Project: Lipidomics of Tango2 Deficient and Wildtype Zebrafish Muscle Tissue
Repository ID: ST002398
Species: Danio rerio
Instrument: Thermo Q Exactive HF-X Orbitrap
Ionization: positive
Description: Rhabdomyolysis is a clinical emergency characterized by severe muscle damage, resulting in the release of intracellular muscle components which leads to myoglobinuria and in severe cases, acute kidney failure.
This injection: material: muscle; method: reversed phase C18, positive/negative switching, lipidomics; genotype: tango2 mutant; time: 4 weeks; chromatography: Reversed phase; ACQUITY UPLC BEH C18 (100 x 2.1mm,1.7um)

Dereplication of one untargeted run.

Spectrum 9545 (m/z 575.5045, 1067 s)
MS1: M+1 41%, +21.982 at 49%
mz 55.0550 | rel 194 | assignment C4H7+; mz 57.0706 | rel 514 | assignment C4H9+; mz 67.0549 | rel 563 | assignment C5H7+; mz 69.0706 | rel 450 | assignment C5H9+; mz 71.0862 | rel 472 | assignment C5H11+
mz 79.0550 | rel 129 | assignment C6H7+; mz 81.0705 | rel 878 | assignment C6H9+; mz 83.0861 | rel 482 | assignment C6H11+; mz 85.1018 | rel 299 | assignment C6H13+; mz 93.0706 | rel 187 | assignment C7H9+
mz 95.0861 | rel 1000 | assignment C7H11+; mz 97.1017 | rel 318 | assignment C7H13+; mz 107.0862 | rel 129 | assignment C8H11+; mz 109.1016 | rel 562 | assignment C8H13+; mz 121.1014 | rel 288 | assignment C9H13+
mz 123.1172 | rel 298 | assignment C9H15+; mz 135.1170 | rel 220 | assignment C10H15+; mz 137.1327 | rel 129 | assignment C10H17+; mz 149.1327 | rel 94 | assignment C11H17+; mz 239.2374 | rel 110 | assignment C16H31O+
mz 263.2375 | rel 108 | assignment C18H31O+; mz 575.5038 | rel 933 | assignment C37H67O4+ precursor
Call: Ion formula C37H67O4+; adduct and structure open. Class: Glycerolipids.

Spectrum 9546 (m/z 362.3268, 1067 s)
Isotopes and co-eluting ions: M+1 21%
mz 57.0706 | rel 13 | assignment C4H9+; mz 58.0658 | rel 6 | assignment C3H8N+; mz 71.0863 | rel 11 | assignment C5H11+; mz 75.0447 | rel 21 | assignment C3H7O2+; mz 88.0762 | rel 11 | assignment C4H10NO+
mz 102.0919 | rel 31 | assignment C5H12NO+; mz 120.1023 | rel 120 | assignment C5H14NO2+; mz 132.1020 | rel 8 | assignment C6H14NO2+; mz 318.3022 | rel 14 | assignment C18H40NO3+ (C2H4O lost); mz 343.1373 | rel 13
mz 362.3268 | rel 1000 | assignment C20H44NO4+ precursor
Call: Ion formula C20H44NO4+; adduct and structure open. Class: Organonitrogen compounds.

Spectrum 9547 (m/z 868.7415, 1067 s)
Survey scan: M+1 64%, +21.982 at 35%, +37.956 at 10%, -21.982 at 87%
mz 67.0551 | rel 418; mz 69.0707 | rel 268; mz 71.0864 | rel 312; mz 79.0550 | rel 302; mz 81.0706 | rel 609
mz 83.0862 | rel 408; mz 85.1020 | rel 231; mz 93.0705 | rel 438 | assignment C7H9+; mz 95.0861 | rel 831 | assignment C7H11+; mz 97.1018 | rel 294 | assignment C7H13+
mz 107.0863 | rel 317 | assignment C8H11+; mz 109.1016 | rel 389 | assignment C8H13+; mz 119.0860 | rel 246 | assignment C9H11+; mz 121.1017 | rel 447 | assignment C9H13+; mz 123.1175 | rel 222 | assignment C9H15+
mz 135.1171 | rel 286 | assignment C10H15+; mz 149.1328 | rel 230 | assignment C11H17+; mz 184.0739 | rel 329 | assignment C9H12O4+•; mz 261.2214 | rel 269; mz 573.4900 | rel 902 | assignment C37H65O4+
mz 595.4689 | rel 237; mz 868.7476 | rel 1000 | assignment C55H98NO6+ precursor
Call: Tentative: TG 52:6 (C55H94O6, [M+NH4]+). Sum composition; the individual chains are not resolved.

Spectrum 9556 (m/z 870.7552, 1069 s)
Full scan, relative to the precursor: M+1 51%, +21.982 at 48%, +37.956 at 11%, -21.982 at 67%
mz 67.0549 | rel 491 | assignment C5H7+; mz 69.0707 | rel 394 | assignment C5H9+; mz 71.0863 | rel 251 | assignment C5H11+; mz 79.0550 | rel 319 | assignment C6H7+; mz 81.0705 | rel 824 | assignment C6H9+
mz 83.0861 | rel 398 | assignment C6H11+; mz 93.0706 | rel 379 | assignment C7H9+; mz 95.0860 | rel 919 | assignment C7H11+; mz 97.1018 | rel 311 | assignment C7H13+; mz 107.0860 | rel 285 | assignment C8H11+
mz 109.1015 | rel 590 | assignment C8H13+; mz 121.1016 | rel 497 | assignment C9H13+; mz 135.1172 | rel 393 | assignment C10H15+; mz 184.0740 | rel 447; mz 261.2224 | rel 269 | assignment C18H29O+
mz 571.4755 | rel 544 | assignment C37H63O4+; mz 573.4869 | rel 667; mz 575.5033 | rel 1000; mz 577.5190 | rel 260; mz 597.4919 | rel 409 | assignment C39H65O4+
mz 599.4991 | rel 365; mz 870.7656 | rel 707 | assignment C55H100NO6+ precursor
Call: triacylglycerol; TG 52:5; C55H96O6; [M+NH4]+.

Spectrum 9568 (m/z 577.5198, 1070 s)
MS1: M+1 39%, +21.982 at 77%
mz 55.0550 | rel 138 | assignment C4H7+; mz 57.0706 | rel 439 | assignment C4H9+; mz 67.0550 | rel 233 | assignment C5H7+; mz 69.0706 | rel 358 | assignment C5H9+; mz 71.0862 | rel 414 | assignment C5H11+
mz 81.0705 | rel 452 | assignment C6H9+; mz 83.0861 | rel 458 | assignment C6H11+; mz 85.1018 | rel 294 | assignment C6H13+; mz 93.0703 | rel 88 | assignment C7H9+; mz 95.0860 | rel 624 | assignment C7H11+
mz 97.1017 | rel 308 | assignment C7H13+; mz 107.0861 | rel 81 | assignment C8H11+; mz 109.1016 | rel 372 | assignment C8H13+; mz 111.1173 | rel 110 | assignment C8H15+; mz 121.1012 | rel 168 | assignment C9H13+
mz 123.1171 | rel 200 | assignment C9H15+; mz 135.1172 | rel 150 | assignment C10H15+; mz 137.1330 | rel 62 | assignment C10H17+; mz 149.1328 | rel 66 | assignment C11H17+; mz 239.2367 | rel 117
mz 265.2535 | rel 143 | assignment C18H33O+; mz 577.5192 | rel 1000 | assignment C37H69O4+ precursor
Call: Ion formula C37H69O4+; adduct and structure open. Class: Glycerolipids.

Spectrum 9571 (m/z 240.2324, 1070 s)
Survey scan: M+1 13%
mz 57.0707 | rel 13 | assignment C4H9+ (C11H21NO lost); mz 58.0659 | rel 13 | assignment C3H8N+ (C12H22O lost); mz 71.0862 | rel 9 | assignment C5H11+ (C10H19NO lost); mz 81.0705 | rel 5 | assignment C6H9+ (C9H21NO lost); mz 83.0862 | rel 6 | assignment C6H11+ (C9H19NO lost)
mz 85.1018 | rel 9 | assignment C6H13+ (C9H17NO lost); mz 95.0859 | rel 11 | assignment C7H11+ (C8H19NO lost); mz 109.1018 | rel 9 | assignment C8H13+ (C7H17NO lost); mz 183.1748 | rel 33 | assignment C12H23O+ (C3H7N lost); mz 240.2325 | rel 1000 | assignment C15H30NO+ precursor
Call: Ion formula C15H30NO+; adduct and structure open.

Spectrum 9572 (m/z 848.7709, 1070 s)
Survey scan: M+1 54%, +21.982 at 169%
mz 60.9359 | rel 134; mz 67.0550 | rel 239 | assignment C5H7+; mz 69.0706 | rel 213 | assignment C5H9+; mz 71.0861 | rel 324 | assignment C5H11+; mz 81.0705 | rel 383 | assignment C6H9+
mz 83.0861 | rel 276 | assignment C6H11+; mz 85.1017 | rel 270 | assignment C6H13+; mz 93.0703 | rel 104 | assignment C7H9+; mz 95.0861 | rel 486 | assignment C7H11+; mz 97.1016 | rel 207 | assignment C7H13+
mz 107.0855 | rel 99 | assignment C8H11+; mz 109.1016 | rel 240 | assignment C8H13+; mz 121.1013 | rel 137 | assignment C9H13+; mz 123.1172 | rel 127 | assignment C9H15+; mz 135.1168 | rel 109 | assignment C10H15+
mz 184.0739 | rel 369; mz 239.2365 | rel 116; mz 549.4871 | rel 520; mz 551.5032 | rel 509; mz 575.5032 | rel 1000
mz 577.5178 | rel 345; mz 702.2136 | rel 97
Call: [M+NH4]+ of TG 50:2, C53H98O6 (rule-based lipid annotation).

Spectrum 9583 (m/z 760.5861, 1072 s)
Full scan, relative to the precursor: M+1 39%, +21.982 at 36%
mz 59.0612 | rel 40; mz 86.0969 | rel 68 | assignment C5H12N+; mz 184.0735 | rel 1000 | assignment C5H15NO4P+
Call: Fragments are those of a phosphatidylcholine. Mass fits PC 34:1, C42H82NO8P, as [M+H]+.

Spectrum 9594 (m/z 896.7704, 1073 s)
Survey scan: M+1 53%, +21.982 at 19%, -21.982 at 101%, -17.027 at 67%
mz 67.0550 | rel 668 | assignment C5H7+; mz 69.0705 | rel 455 | assignment C5H9+; mz 71.0862 | rel 193 | assignment C5H11+; mz 79.0550 | rel 346 | assignment C6H7+; mz 81.0705 | rel 862 | assignment C6H9+
mz 83.0862 | rel 305 | assignment C6H11+; mz 91.0551 | rel 236 | assignment C7H7+; mz 93.0705 | rel 541 | assignment C7H9+; mz 95.0860 | rel 1000 | assignment C7H11+; mz 97.1019 | rel 316 | assignment C7H13+
mz 107.0860 | rel 336 | assignment C8H11+; mz 109.1016 | rel 439 | assignment C8H13+; mz 121.1014 | rel 455 | assignment C9H13+; mz 123.1173 | rel 232 | assignment C9H15+; mz 133.1014 | rel 284 | assignment C10H13+
mz 135.1173 | rel 383 | assignment C10H15+; mz 149.1330 | rel 286 | assignment C11H17+; mz 261.2215 | rel 232 | assignment C18H29O+; mz 339.2910 | rel 195 | assignment C21H39O3+; mz 597.4885 | rel 744 | assignment C39H65O4+
mz 599.5027 | rel 823; mz 601.5187 | rel 851
Call: [M+NH4]+ of TG 54:6, C57H98O6 (rule-based lipid annotation).

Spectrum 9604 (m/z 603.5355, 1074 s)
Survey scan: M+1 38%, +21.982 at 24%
mz 55.0550 | rel 208 | assignment C4H7+; mz 57.0706 | rel 267 | assignment C4H9+; mz 67.0548 | rel 431 | assignment C5H7+; mz 69.0706 | rel 476 | assignment C5H9+; mz 71.0864 | rel 183 | assignment C5H11+
mz 81.0705 | rel 636 | assignment C6H9+; mz 83.0862 | rel 562 | assignment C6H11+; mz 85.1017 | rel 150 | assignment C6H13+; mz 93.0705 | rel 164 | assignment C7H9+; mz 95.0860 | rel 790 | assignment C7H11+
mz 97.1018 | rel 369 | assignment C7H13+; mz 107.0860 | rel 140 | assignment C8H11+; mz 109.1016 | rel 427 | assignment C8H13+; mz 111.1172 | rel 172 | assignment C8H15+; mz 121.1016 | rel 356 | assignment C9H13+
mz 123.1171 | rel 194 | assignment C9H15+; mz 135.1172 | rel 281 | assignment C10H15+; mz 149.1330 | rel 123 | assignment C11H17+; mz 216.8636 | rel 141; mz 247.2426 | rel 113 | assignment C18H31+
mz 265.2531 | rel 269 | assignment C18H33O+; mz 603.5347 | rel 1000 | assignment C39H71O4+ precursor
Call: Ion formula C39H71O4+; adduct and structure open. Class: Glycerolipids.

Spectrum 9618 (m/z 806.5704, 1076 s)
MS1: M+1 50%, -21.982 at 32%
mz 86.0970 | rel 58 | assignment C5H12N+; mz 184.0736 | rel 1000 | assignment C5H15NO4P+
Call: Lipid PC 38:6 (C46H80NO8P, [M+H]+); chains and positions are not fixed.

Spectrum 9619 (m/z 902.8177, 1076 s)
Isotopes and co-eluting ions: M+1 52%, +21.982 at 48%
mz 67.0548 | rel 229 | assignment C5H7+; mz 69.0706 | rel 186 | assignment C5H9+; mz 71.0862 | rel 107 | assignment C5H11+; mz 74.0608 | rel 108; mz 81.0706 | rel 349 | assignment C6H9+
mz 83.0860 | rel 234 | assignment C6H11+; mz 93.0707 | rel 88 | assignment C7H9+; mz 95.0861 | rel 346 | assignment C7H11+; mz 97.1017 | rel 146 | assignment C7H13+; mz 109.1016 | rel 208 | assignment C8H13+
mz 121.1015 | rel 139 | assignment C9H13+; mz 123.1174 | rel 120 | assignment C9H15+; mz 135.1176 | rel 150 | assignment C10H15+; mz 149.1329 | rel 83 | assignment C11H17+; mz 184.0742 | rel 151 | assignment C9H12O4+•
mz 207.9988 | rel 80; mz 265.2528 | rel 125 | assignment C18H33O+; mz 601.5209 | rel 221 | assignment C39H69O4+; mz 602.5256 | rel 120; mz 603.5356 | rel 1000 | assignment C39H71O4+
mz 605.5485 | rel 203; mz 620.4694 | rel 77
Call: Ion formula C57H108NO6+; adduct and structure open. Class: Glycerolipids.

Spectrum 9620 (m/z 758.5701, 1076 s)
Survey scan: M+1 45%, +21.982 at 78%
mz 86.0971 | rel 56 | assignment C5H12N+; mz 184.0736 | rel 1000 | assignment C5H15NO4P+
Call: Fragments are those of a phosphatidylcholine. Mass fits PC 34:2, C42H80NO8P, as [M+H]+.

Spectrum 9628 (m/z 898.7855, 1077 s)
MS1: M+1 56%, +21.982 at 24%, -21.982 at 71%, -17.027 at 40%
mz 67.0548 | rel 325 | assignment C5H7+; mz 69.0706 | rel 215 | assignment C5H9+; mz 79.0550 | rel 175 | assignment C6H7+; mz 81.0706 | rel 478 | assignment C6H9+; mz 83.0861 | rel 245 | assignment C6H11+
mz 93.0702 | rel 294 | assignment C7H9+; mz 95.0861 | rel 586 | assignment C7H11+; mz 97.1019 | rel 164 | assignment C7H13+; mz 107.0861 | rel 168 | assignment C8H11+; mz 109.1015 | rel 295 | assignment C8H13+
mz 119.0858 | rel 121 | assignment C9H11+; mz 121.1015 | rel 331 | assignment C9H13+; mz 123.1175 | rel 150 | assignment C9H15+; mz 135.1172 | rel 248 | assignment C10H15+; mz 149.1333 | rel 132 | assignment C11H17+
mz 184.0742 | rel 219; mz 215.0527 | rel 708; mz 261.2231 | rel 131 | assignment C18H29O+; mz 265.2535 | rel 138 | assignment C18H33O+; mz 599.5042 | rel 1000 | assignment C39H67O4+
mz 601.5158 | rel 346; mz 603.5345 | rel 465
Call: Level 3: TG 54:5 | C57H100O6 | [M+NH4]+.

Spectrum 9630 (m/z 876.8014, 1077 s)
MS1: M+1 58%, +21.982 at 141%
mz 67.0548 | rel 189 | assignment C5H7+; mz 69.0706 | rel 244 | assignment C5H9+; mz 71.0862 | rel 177 | assignment C5H11+; mz 81.0704 | rel 329 | assignment C6H9+; mz 83.0862 | rel 304 | assignment C6H11+
mz 85.1018 | rel 139 | assignment C6H13+; mz 93.0705 | rel 80 | assignment C7H9+; mz 95.0861 | rel 450 | assignment C7H11+; mz 97.1016 | rel 180 | assignment C7H13+; mz 109.1016 | rel 295 | assignment C8H13+
mz 111.1175 | rel 82 | assignment C8H15+; mz 121.1011 | rel 148 | assignment C9H13+; mz 123.1174 | rel 127 | assignment C9H15+; mz 135.1175 | rel 121 | assignment C10H15+; mz 149.1329 | rel 70 | assignment C11H17+
mz 184.0739 | rel 210; mz 265.2527 | rel 142; mz 575.5042 | rel 170 | assignment C37H67O4+; mz 577.5190 | rel 1000; mz 579.5289 | rel 118
mz 603.5352 | rel 422 | assignment C39H71O4+; mz 605.5470 | rel 92
Call: Level 3: TG 52:2 | C55H102O6 | [M+NH4]+.

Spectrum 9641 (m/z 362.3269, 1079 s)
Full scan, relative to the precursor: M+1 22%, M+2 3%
mz 57.0706 | rel 13 | assignment C4H9+; mz 58.0657 | rel 8 | assignment C3H8N+; mz 60.8897 | rel 7; mz 71.0861 | rel 10 | assignment C5H11+; mz 75.0448 | rel 20 | assignment C3H7O2+
mz 85.1017 | rel 6 | assignment C6H13+; mz 88.0764 | rel 14 | assignment C4H10NO+; mz 102.0919 | rel 34 | assignment C5H12NO+; mz 120.1022 | rel 117 | assignment C5H14NO2+; mz 132.1023 | rel 13 | assignment C6H14NO2+
mz 215.1250 | rel 35; mz 318.3011 | rel 18 | assignment C18H40NO3+ (C2H4O lost); mz 343.1354 | rel 10; mz 362.3267 | rel 1000 | assignment C20H44NO4+ precursor
Call: Ion formula C20H44NO4+; adduct and structure open.

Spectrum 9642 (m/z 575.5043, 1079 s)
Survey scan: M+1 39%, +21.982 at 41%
mz 55.0551 | rel 174 | assignment C4H7+; mz 57.0706 | rel 473 | assignment C4H9+; mz 67.0550 | rel 563 | assignment C5H7+; mz 69.0706 | rel 384 | assignment C5H9+; mz 71.0862 | rel 412 | assignment C5H11+
mz 79.0549 | rel 126 | assignment C6H7+; mz 81.0705 | rel 743 | assignment C6H9+; mz 83.0861 | rel 415 | assignment C6H11+; mz 85.1018 | rel 262 | assignment C6H13+; mz 93.0703 | rel 215 | assignment C7H9+
mz 95.0861 | rel 858 | assignment C7H11+; mz 97.1018 | rel 299 | assignment C7H13+; mz 107.0859 | rel 122 | assignment C8H11+; mz 109.1017 | rel 472 | assignment C8H13+; mz 111.1172 | rel 100 | assignment C8H15+
mz 121.1016 | rel 254 | assignment C9H13+; mz 123.1171 | rel 252 | assignment C9H15+; mz 135.1170 | rel 217 | assignment C10H15+; mz 137.1329 | rel 110 | assignment C10H17+; mz 149.1321 | rel 99
mz 263.2373 | rel 100 | assignment C18H31O+; mz 575.5038 | rel 1000 | assignment C37H67O4+ precursor
Call: Ion formula C37H67O4+; adduct and structure open. Class: Glycerolipids.

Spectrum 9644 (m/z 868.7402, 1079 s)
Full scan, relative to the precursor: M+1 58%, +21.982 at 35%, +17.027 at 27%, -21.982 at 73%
mz 60.9353 | rel 241; mz 67.0550 | rel 318 | assignment C5H7+; mz 69.0706 | rel 227 | assignment C5H9+; mz 71.0863 | rel 191 | assignment C5H11+; mz 79.0549 | rel 208 | assignment C6H7+
mz 81.0705 | rel 619 | assignment C6H9+; mz 83.0863 | rel 246 | assignment C6H11+; mz 85.1017 | rel 179 | assignment C6H13+; mz 93.0704 | rel 378 | assignment C7H9+; mz 95.0860 | rel 452 | assignment C7H11+
mz 109.1016 | rel 322 | assignment C8H13+; mz 121.1013 | rel 366 | assignment C9H13+; mz 123.1173 | rel 202 | assignment C9H15+; mz 133.1017 | rel 168 | assignment C10H13+; mz 135.1172 | rel 206 | assignment C10H15+
mz 161.1332 | rel 169 | assignment C12H17+; mz 184.0737 | rel 1000 | assignment C9H12O4+•; mz 261.2213 | rel 210; mz 571.4728 | rel 208 | assignment C37H63O4+; mz 573.4890 | rel 843 | assignment C37H65O4+
mz 595.4746 | rel 329 | assignment C39H63O4+; mz 868.7507 | rel 580 | assignment C55H98NO6+ precursor
Call: Formula only (level 4): ion C55H98NO6+; adduct uncertain.

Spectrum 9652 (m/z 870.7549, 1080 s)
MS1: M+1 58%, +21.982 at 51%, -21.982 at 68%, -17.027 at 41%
mz 67.0552 | rel 386 | assignment C5H7+; mz 69.0706 | rel 229 | assignment C5H9+; mz 71.0863 | rel 193 | assignment C5H11+; mz 79.0550 | rel 213 | assignment C6H7+; mz 81.0706 | rel 650 | assignment C6H9+
mz 83.0862 | rel 245 | assignment C6H11+; mz 85.1018 | rel 155 | assignment C6H13+; mz 93.0706 | rel 199 | assignment C7H9+; mz 95.0862 | rel 560 | assignment C7H11+; mz 97.1017 | rel 227 | assignment C7H13+
mz 107.0860 | rel 159 | assignment C8H11+; mz 109.1017 | rel 248 | assignment C8H13+; mz 121.1016 | rel 314 | assignment C9H13+; mz 123.1174 | rel 210 | assignment C9H15+; mz 135.1172 | rel 234 | assignment C10H15+
mz 184.0737 | rel 1000; mz 261.2219 | rel 182 | assignment C18H29O+; mz 571.4747 | rel 294 | assignment C37H63O4+; mz 573.4879 | rel 390; mz 575.5042 | rel 561 | assignment C37H67O4+
mz 597.4851 | rel 333; mz 599.5059 | rel 246 | assignment C39H67O4+
Call: Lipid: TG 52:5 (C55H96O6, [M+NH4]+).

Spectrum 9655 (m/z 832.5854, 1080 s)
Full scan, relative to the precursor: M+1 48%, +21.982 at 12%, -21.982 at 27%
mz 86.0970 | rel 62 | assignment C5H12N+; mz 184.0736 | rel 1000 | assignment C5H15NO4P+
Call: PC 40:7, C48H82NO8P, [M+H]+; phosphatidylcholine by its class-specific fragments.

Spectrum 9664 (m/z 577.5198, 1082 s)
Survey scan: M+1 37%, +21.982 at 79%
mz 55.0551 | rel 206 | assignment C4H7+; mz 57.0706 | rel 693 | assignment C4H9+; mz 67.0550 | rel 365 | assignment C5H7+; mz 69.0706 | rel 438 | assignment C5H9+; mz 71.0862 | rel 577 | assignment C5H11+
mz 81.0705 | rel 576 | assignment C6H9+; mz 83.0861 | rel 500 | assignment C6H11+; mz 85.1019 | rel 344 | assignment C6H13+; mz 93.0704 | rel 125 | assignment C7H9+; mz 95.0861 | rel 812 | assignment C7H11+
mz 97.1018 | rel 406 | assignment C7H13+; mz 107.0859 | rel 86 | assignment C8H11+; mz 109.1015 | rel 470 | assignment C8H13+; mz 111.1174 | rel 155 | assignment C8H15+; mz 121.1012 | rel 197 | assignment C9H13+
mz 123.1173 | rel 190 | assignment C9H15+; mz 135.1173 | rel 176 | assignment C10H15+; mz 149.1328 | rel 92 | assignment C11H17+; mz 239.2377 | rel 149 | assignment C16H31O+; mz 247.2435 | rel 73 | assignment C18H31+
mz 265.2534 | rel 149 | assignment C18H33O+; mz 577.5198 | rel 1000 | assignment C37H69O4+ precursor
Call: Ion formula C37H69O4+; adduct and structure open. Class: Glycerolipids.

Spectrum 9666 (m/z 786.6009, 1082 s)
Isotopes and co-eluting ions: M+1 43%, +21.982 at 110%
mz 86.0969 | rel 51 | assignment C5H12N+; mz 184.0736 | rel 1000 | assignment C5H15NO4P+
Call: phosphatidylcholine; PC 36:2; C44H84NO8P; [M+H]+.

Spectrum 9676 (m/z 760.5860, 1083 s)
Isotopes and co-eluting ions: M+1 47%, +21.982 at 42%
mz 86.0970 | rel 75 | assignment C5H12N+; mz 184.0736 | rel 1000 | assignment C5H15NO4P+
Call: Level 3: PC 34:1 | C42H82NO8P | [M+H]+.

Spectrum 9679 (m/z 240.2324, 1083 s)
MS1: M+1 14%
mz 57.0707 | rel 10 | assignment C4H9+ (C11H21NO lost); mz 58.0659 | rel 11 | assignment C3H8N+ (C12H22O lost); mz 71.0863 | rel 9 | assignment C5H11+ (C10H19NO lost); mz 81.0703 | rel 5 | assignment C6H9+ (C9H21NO lost); mz 83.0861 | rel 5 | assignment C6H11+ (C9H19NO lost)
mz 85.1019 | rel 8 | assignment C6H13+ (C9H17NO lost); mz 95.0861 | rel 13 | assignment C7H11+ (C8H19NO lost); mz 109.1017 | rel 11 | assignment C8H13+ (C7H17NO lost); mz 183.1747 | rel 34 | assignment C12H23O+ (C3H7N lost); mz 218.7598 | rel 7
mz 240.2324 | rel 1000 | assignment C15H30NO+ precursor
Call: Ion formula C15H30NO+; adduct and structure open.

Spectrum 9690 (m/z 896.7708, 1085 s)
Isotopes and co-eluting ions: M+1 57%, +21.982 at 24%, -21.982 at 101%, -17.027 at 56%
mz 67.0548 | rel 541 | assignment C5H7+; mz 69.0704 | rel 349 | assignment C5H9+; mz 71.0863 | rel 215 | assignment C5H11+; mz 79.0547 | rel 270 | assignment C6H7+; mz 81.0705 | rel 795 | assignment C6H9+
mz 83.0860 | rel 359 | assignment C6H11+; mz 93.0703 | rel 447 | assignment C7H9+; mz 95.0860 | rel 960 | assignment C7H11+; mz 97.1015 | rel 236 | assignment C7H13+; mz 107.0858 | rel 348 | assignment C8H11+
mz 109.1015 | rel 434 | assignment C8H13+; mz 121.1014 | rel 461 | assignment C9H13+; mz 123.1172 | rel 213 | assignment C9H15+; mz 133.1010 | rel 243 | assignment C10H13+; mz 135.1168 | rel 332 | assignment C10H15+
mz 149.1328 | rel 212 | assignment C11H17+; mz 184.0739 | rel 1000; mz 261.2209 | rel 230; mz 597.4893 | rel 772 | assignment C39H65O4+; mz 599.5050 | rel 688 | assignment C39H67O4+
mz 601.5213 | rel 827 | assignment C39H69O4+; mz 896.7723 | rel 279 | assignment C57H102NO6+ precursor
Call: Lipid: TG 54:6 (C57H98O6, [M+NH4]+).
